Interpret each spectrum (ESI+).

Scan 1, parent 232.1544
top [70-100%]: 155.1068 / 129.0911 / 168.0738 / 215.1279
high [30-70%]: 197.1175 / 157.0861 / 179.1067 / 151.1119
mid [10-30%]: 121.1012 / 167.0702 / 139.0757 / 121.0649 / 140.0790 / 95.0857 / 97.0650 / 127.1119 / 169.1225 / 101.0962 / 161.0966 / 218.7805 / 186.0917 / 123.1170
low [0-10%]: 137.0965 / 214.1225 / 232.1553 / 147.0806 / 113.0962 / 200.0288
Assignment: Peaks explained: 155.1068 C9H15O2+, 129.0911 C7H13O2+. Likely formula C11H18O4 ([M+NH4]+, ion C11H22NO4+). Eluted at 14.3 min.

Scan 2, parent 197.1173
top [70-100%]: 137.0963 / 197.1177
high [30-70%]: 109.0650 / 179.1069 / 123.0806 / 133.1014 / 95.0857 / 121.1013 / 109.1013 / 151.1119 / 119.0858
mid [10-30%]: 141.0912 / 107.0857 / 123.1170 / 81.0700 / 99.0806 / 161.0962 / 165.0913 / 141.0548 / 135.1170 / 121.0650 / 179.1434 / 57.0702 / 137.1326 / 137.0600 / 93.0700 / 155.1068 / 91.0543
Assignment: Fragments: 179.1069 C11H15O2+, 137.0963 C9H13O+, 123.0806 C8H11O+, 109.0650 C7H9O+. The ion is C11H17O3+. Eluted at 14.3 min.

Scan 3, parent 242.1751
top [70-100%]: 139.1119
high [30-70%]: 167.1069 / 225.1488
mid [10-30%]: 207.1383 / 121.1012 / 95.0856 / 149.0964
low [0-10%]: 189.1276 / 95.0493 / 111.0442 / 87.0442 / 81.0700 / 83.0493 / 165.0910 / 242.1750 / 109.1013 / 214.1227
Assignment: The ion is C13H24NO3+. Eluted at 14.3 min.

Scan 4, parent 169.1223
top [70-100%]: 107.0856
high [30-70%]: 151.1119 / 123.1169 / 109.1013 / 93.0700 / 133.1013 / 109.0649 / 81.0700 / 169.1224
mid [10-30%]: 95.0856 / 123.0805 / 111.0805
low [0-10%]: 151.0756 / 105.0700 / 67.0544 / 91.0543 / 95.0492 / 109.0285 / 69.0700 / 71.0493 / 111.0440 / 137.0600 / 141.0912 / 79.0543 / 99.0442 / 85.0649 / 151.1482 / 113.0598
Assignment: The ion is C10H17O2+. Eluted at 14.3 min.

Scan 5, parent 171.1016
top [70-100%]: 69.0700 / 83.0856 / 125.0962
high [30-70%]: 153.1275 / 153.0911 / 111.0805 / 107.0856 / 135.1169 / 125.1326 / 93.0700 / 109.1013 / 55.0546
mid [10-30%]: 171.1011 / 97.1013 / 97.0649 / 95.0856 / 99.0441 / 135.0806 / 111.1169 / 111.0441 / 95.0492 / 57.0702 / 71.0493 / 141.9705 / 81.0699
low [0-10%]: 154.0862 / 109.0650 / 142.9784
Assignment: Likely formula C9H14O3 ([M+H]+, ion C9H15O3+). Eluted at 14.3 min.
Chance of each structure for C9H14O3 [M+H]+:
9% 4-hydroxybut-2-enyl 2-methylbut-2-enoate, CC=C(C)C(=O)OCC=CCO
4% [(Z)-hex-2-enyl] 2-oxopropanoate, CCCC=CCOC(=O)C(C)=O
87% none of these

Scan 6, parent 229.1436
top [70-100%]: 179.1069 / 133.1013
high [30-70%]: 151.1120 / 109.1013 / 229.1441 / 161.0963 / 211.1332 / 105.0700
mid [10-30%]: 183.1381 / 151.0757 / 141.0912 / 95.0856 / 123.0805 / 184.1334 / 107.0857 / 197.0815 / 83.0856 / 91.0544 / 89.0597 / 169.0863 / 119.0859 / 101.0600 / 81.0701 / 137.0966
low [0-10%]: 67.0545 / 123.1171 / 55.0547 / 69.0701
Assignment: The ion is C12H21O4+. Eluted at 14.3 min.

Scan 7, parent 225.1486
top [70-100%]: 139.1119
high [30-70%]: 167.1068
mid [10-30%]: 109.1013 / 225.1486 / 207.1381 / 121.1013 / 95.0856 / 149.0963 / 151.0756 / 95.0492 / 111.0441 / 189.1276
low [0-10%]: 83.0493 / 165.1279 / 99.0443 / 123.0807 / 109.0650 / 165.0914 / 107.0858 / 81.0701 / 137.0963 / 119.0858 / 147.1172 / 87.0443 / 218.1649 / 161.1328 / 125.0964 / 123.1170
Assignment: The ion is C13H21O3+. Co-elutes with scan 3, which gives this ion as a fragment: possibly formed in the source. Eluted at 14.3 min.

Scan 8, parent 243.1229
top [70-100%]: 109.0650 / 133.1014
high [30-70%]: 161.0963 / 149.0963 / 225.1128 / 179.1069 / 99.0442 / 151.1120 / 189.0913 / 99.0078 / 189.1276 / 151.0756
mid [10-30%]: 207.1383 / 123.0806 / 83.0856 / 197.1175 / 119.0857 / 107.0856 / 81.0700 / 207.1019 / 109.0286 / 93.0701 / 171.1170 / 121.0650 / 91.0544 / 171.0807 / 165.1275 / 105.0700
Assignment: Not annotated. Eluted at 14.4 min.

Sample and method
Listed for the study as a whole: Synechococcus, environmental samples
Acquired on: Q Exactive HF
Preparation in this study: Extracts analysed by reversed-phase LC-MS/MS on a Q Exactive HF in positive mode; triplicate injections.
Sample metadata: material: algae extract; method: positive mode LC-MS/MS, Q Exactive HF
Dataset: DOM Interlab-LCMS 2021 - Lab24
